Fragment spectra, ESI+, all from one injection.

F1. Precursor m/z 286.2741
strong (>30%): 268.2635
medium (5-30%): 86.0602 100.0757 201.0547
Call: C17H36NO2+; most likely C17H35NO2 as [M+H]+. No structure assigned. Estimated probability 0.86. Retention time: 9.5 min.

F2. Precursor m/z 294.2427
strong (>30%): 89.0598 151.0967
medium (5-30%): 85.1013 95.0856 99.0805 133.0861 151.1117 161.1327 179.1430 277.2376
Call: Fragment formulas: 179.1430 C12H19O+, 161.1327 C12H17+, 151.1117 C10H15O+, 99.0805 C6H11O+, 95.0856 C7H11+, 85.1013 C6H13+. Ion formula C18H32NO2+; adduct and structure open. Estimated probability 0.91. Retention time: 10.0 min.

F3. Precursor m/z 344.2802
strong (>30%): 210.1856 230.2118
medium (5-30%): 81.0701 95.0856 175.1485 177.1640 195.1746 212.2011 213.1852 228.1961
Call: Main product ions: 230.2118 C13H28NO2+, 212.2011 C13H26NO+, 210.1856 C13H24NO+, 195.1746 C13H23O+, 177.1640 C13H21+, 95.0856 C7H11+. Ion formula C19H38NO4+; adduct and structure open. Estimated probability 0.96. Retention time: 9.3 min.

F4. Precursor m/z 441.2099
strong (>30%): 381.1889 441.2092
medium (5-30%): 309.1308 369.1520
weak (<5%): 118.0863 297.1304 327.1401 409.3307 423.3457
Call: Fragments: 381.1889 C18H30NaO7+, 369.1520 C16H26NaO8+, 309.1308 C14H22NaO6+, 297.1304 C13H22NaO6+. C20H34NaO9+; most likely C20H34O9 as [M+Na]+. No structure assigned. Likely class: Carboxylic acids and derivatives. Estimated probability 0.95. Retention time: 10.0 min.

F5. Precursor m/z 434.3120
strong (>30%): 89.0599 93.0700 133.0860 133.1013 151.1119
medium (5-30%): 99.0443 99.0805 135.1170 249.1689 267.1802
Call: Peaks explained: 267.1802 C12H27O6+, 151.1119 C10H15O+, 135.1170 C10H15+, 99.0805 C6H11O+, 93.0700 C7H9+, 89.0599 C4H9O2+. C22H44NO7+; most likely C22H40O7 as [M+NH4]+. No structure assigned. Estimated probability 0.96. Retention time: 8.8 min.

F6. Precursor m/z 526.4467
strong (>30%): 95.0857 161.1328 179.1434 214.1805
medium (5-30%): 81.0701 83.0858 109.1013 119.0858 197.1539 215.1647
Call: Assigned ions: 214.1805 C12H24NO2+, 197.1539 C12H21O2+, 179.1434 C12H19O+, 161.1328 C12H17+, 95.0857 C7H11+, 81.0701 C6H9+. Ion formula C31H60NO5+; adduct and structure open. Estimated probability 0.97. Retention time: 12.2 min.

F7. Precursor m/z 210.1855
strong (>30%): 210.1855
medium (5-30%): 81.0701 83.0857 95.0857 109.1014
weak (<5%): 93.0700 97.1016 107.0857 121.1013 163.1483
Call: Main product ions: 109.1014 C8H13+, 95.0857 C7H11+, 83.0857 C6H11+, 81.0701 C6H9+. Ion formula C13H24NO+; adduct and structure open. Estimated probability 1.00. Retention time: 9.1 min.

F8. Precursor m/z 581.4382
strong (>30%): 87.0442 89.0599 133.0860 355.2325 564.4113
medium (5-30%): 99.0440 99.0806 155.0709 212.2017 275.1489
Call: Ion formula C29H61N2O9+; adduct and structure open. This ion alone may not settle the call. Estimated probability 0.90. Retention time: 9.6 min.

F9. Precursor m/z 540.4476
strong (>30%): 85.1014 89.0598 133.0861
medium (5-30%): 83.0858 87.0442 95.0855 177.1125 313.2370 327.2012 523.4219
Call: Peaks explained: 523.4219 C28H59O8+, 85.1014 C6H13+. C28H62NO8+; most likely C28H58O8 as [M+NH4]+. No structure assigned. Likely class: Organooxygen compounds. Estimated probability 0.95. Retention time: 11.0 min.
Chance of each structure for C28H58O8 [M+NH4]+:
CCCCCCCCCCCCCCOCCOCCOCCOCCOCCOCCOCCO: 0.52
other: 0.48

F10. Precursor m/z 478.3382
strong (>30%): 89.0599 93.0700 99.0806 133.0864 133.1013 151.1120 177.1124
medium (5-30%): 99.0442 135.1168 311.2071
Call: C24H48NO8+; most likely C24H44O8 as [M+NH4]+. No structure assigned. Estimated probability 0.96. Retention time: 8.9 min.

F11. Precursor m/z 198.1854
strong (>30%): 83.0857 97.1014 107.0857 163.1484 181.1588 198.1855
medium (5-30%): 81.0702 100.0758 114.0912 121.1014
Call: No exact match. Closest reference: 3-hydroxylauric acid, CCCCCCCCCC(O)CC(=O)O ([M+H-H2O]+ 199.1693), shifted by -0.9840 (+HN -O). Ion formula C12H24NO+. Probably O replaced by NH (such as acid to amide); the site is not known. Retention time: 9.1 min.

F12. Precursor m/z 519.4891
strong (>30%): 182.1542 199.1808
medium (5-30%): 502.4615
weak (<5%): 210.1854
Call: Peaks explained: 502.4615 C33H60NO2+, 199.1808 C11H23N2O+, 182.1542 C11H20NO+. Tentative composition C33H63N2O2+. Estimated probability 0.54. Retention time: 13.0 min.

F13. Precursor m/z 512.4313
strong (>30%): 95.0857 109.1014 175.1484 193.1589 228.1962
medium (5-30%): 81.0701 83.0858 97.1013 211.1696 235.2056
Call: Assigned ions: 228.1962 C13H26NO2+, 193.1589 C13H21O+, 175.1484 C13H19+, 95.0857 C7H11+. Tentative composition C30H58NO5+. Estimated probability 0.88. Retention time: 12.0 min.

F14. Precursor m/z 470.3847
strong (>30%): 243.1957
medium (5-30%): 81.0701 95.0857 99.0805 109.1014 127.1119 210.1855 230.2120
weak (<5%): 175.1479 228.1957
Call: Assigned ions: 243.1957 C14H27O3+, 127.1119 C8H15O+. Tentative composition C27H52NO5+. Estimated probability 0.72. Retention time: 11.3 min.

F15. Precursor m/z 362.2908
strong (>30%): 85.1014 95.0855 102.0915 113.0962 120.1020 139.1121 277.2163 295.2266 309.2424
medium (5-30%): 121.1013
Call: Ion formula C19H40NO5+; adduct and structure open. Likely class: Fatty Acyls. Estimated probability 1.00. Retention time: 9.7 min.

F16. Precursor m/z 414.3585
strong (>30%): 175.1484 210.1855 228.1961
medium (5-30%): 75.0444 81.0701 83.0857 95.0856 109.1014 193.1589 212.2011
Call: Peaks explained: 228.1961 C13H26NO2+, 210.1855 C13H24NO+, 193.1589 C13H21O+, 175.1484 C13H19+, 109.1014 C8H13+, 95.0856 C7H11+. Tentative composition C24H48NO4+. Estimated probability 0.85. Retention time: 11.2 min.

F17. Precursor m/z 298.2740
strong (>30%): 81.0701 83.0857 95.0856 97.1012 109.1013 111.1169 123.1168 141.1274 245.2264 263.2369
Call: Ion formula C18H36NO2+; adduct and structure open. Likely class: Fatty Acyls. Estimated probability 1.00. Retention time: 10.5 min.

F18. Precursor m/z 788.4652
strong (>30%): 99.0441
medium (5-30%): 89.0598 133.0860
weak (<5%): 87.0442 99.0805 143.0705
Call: Peaks explained: 143.0705 C7H11O3+, 99.0441 C5H7O2+, 89.0598 C4H9O2+. C36H70NO17+; most likely C36H66O17 as [M+NH4]+. No structure assigned. Estimated probability 0.95. Retention time: 8.4 min.

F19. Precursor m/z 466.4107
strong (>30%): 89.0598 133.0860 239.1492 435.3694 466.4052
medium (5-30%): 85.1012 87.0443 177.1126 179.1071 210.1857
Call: C25H56NO6+; most likely C25H52O6 as [M+NH4]+. No structure assigned. Likely class: Organooxygen compounds. Estimated probability 0.94. Retention time: 11.3 min.
Chance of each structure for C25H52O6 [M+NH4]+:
CCCCCCCCCCCCCCCOCCOCCOCCOCCOCCO: 0.46
other: 0.54

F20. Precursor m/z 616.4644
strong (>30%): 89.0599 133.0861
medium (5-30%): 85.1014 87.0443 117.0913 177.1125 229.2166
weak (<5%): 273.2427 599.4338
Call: Level 3: related to the [M+NH4]+ ion of Polidocanol, CCCCCCCCCCCCOCCOCCOCCOCCOCCOCCOCCOCCOCCO, with +O (+15.9949 Da). Formula C30H62O11, [M+NH4]+. Probably an extra oxygen (hydroxylated or oxidized form); the site is not known. Treat the relationship as a lead only. Retention time: 10.3 min.

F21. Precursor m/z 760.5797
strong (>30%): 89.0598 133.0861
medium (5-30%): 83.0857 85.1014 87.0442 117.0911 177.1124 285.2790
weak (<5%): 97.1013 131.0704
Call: Assigned ions: 89.0598 C4H9O2+, 87.0442 C4H7O2+, 85.1014 C6H13+. C38H82NO13+; most likely C38H78O13 as [M+NH4]+. No structure assigned. Likely class: Organooxygen compounds. Estimated probability 0.97. Retention time: 11.2 min.
Chance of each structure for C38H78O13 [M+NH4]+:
CCCCCCCCCCCCCCOCCOCCOCCOCCOCCOCCOCCOCCOCCOCCOCCOCCO: 0.30
other: 0.70

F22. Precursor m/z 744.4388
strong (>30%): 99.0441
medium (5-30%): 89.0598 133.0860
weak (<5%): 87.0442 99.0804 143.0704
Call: Fragments: 143.0704 C7H11O3+, 99.0804 C6H11O+, 99.0441 C5H7O2+, 89.0598 C4H9O2+, 87.0442 C4H7O2+. C34H66NO16+; most likely C34H62O16 as [M+NH4]+. No structure assigned. Estimated probability 0.99. Retention time: 8.4 min.

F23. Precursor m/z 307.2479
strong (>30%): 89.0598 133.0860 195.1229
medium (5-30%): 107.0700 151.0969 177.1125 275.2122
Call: Main product ions: 195.1229 C8H19O5+, 151.0969 C6H15O4+, 107.0700 C4H11O3+, 89.0598 C4H9O2+. Ion formula C16H35O5+; adduct and structure open. Likely class: Organooxygen compounds. Estimated probability 1.00. Retention time: 9.6 min.

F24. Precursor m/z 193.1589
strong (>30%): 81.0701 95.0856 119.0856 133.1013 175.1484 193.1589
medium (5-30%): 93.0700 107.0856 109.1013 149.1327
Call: Assigned ions: 175.1484 C13H19+, 119.0856 C9H11+, 95.0856 C7H11+. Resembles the [M+H-2H2O]+ spectrum of 12-Hydroxy lauric acid (O=C(O)CCCCCCCCCCCO, m/z 181.1587); the precursor differs by +C. That gives C13H21O+. The link is tentative. Retention time: 9.3 min.

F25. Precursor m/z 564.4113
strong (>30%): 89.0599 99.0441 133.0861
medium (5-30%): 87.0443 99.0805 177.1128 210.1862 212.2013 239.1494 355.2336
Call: Fragments: 355.2336 C16H35O8+, 212.2013 C13H26NO+, 99.0805 C6H11O+, 99.0441 C5H7O2+, 89.0599 C4H9O2+, 87.0443 C4H7O2+. Ion formula C29H58NO9+; adduct and structure open. Estimated probability 0.93. Retention time: 9.5 min.

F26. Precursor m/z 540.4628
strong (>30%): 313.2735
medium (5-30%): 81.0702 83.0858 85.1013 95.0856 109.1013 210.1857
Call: Assigned ions: 313.2735 C19H37O3+, 210.1857 C13H24NO+, 95.0856 C7H11+. Tentative composition C32H62NO5+. Estimated probability 0.65. Retention time: 13.0 min.

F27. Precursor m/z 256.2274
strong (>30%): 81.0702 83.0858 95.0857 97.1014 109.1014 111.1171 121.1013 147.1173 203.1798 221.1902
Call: Assigned ions: 203.1798 C15H23+, 97.1014 C7H13+, 95.0857 C7H11+. Ion formula C15H30NO2+; adduct and structure open. Estimated probability 0.99. Retention time: 10.2 min.

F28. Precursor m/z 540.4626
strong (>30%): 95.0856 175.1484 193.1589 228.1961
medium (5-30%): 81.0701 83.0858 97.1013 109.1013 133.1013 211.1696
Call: Assigned ions: 228.1961 C13H26NO2+, 175.1484 C13H19+, 95.0856 C7H11+. Tentative composition C32H62NO5+. Estimated probability 0.76. Retention time: 12.5 min.

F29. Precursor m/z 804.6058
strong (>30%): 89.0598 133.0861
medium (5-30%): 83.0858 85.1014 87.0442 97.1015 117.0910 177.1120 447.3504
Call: Fragments: 89.0598 C4H9O2+, 87.0442 C4H7O2+, 85.1014 C6H13+. C40H86NO14+; most likely C40H82O14 as [M+NH4]+. No structure assigned. Likely class: Organooxygen compounds. Estimated probability 0.93. Retention time: 11.2 min.
Chance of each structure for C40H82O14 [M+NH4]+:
CCCCCCCCCCCCCCOCCOCCOCCOCCOCCOCCOCCOCCOCCOCCOCCOCCOCCO: 0.49
other: 0.51

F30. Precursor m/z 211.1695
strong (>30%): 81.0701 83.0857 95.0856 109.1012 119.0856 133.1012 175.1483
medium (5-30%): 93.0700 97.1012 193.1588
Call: Fragments: 175.1483 C13H19+, 109.1012 C8H13+, 97.1012 C7H13+, 95.0856 C7H11+, 83.0857 C6H11+, 81.0701 C6H9+. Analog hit: 3-hydroxylauric acid | CCCCCCCCCC(O)CC(=O)O | [M+H-H2O]+ | delta +12.0000 | +C. That gives C13H23O2+. The scaffold is a hypothesis. Retention time: 9.3 min.

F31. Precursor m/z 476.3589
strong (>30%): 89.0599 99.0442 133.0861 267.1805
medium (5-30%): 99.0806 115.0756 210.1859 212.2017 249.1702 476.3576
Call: Peaks explained: 267.1805 C12H27O6+, 99.0442 C5H7O2+. Formula C25H49NO7 ([M+H]+), rings plus double bonds: 2. No structure assigned. Retention time: 9.6 min.

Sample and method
Source given for the study: environmental samples
MS platform: Q Exactive
Preparation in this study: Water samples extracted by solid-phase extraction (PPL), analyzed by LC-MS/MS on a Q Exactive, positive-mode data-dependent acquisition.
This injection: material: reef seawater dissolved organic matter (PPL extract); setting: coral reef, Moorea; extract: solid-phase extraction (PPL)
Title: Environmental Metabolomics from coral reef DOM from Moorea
Tags: DOM, Coral Reef, Moorea, Diossolved Organic Matter, Environmental Metabolomics
Accession: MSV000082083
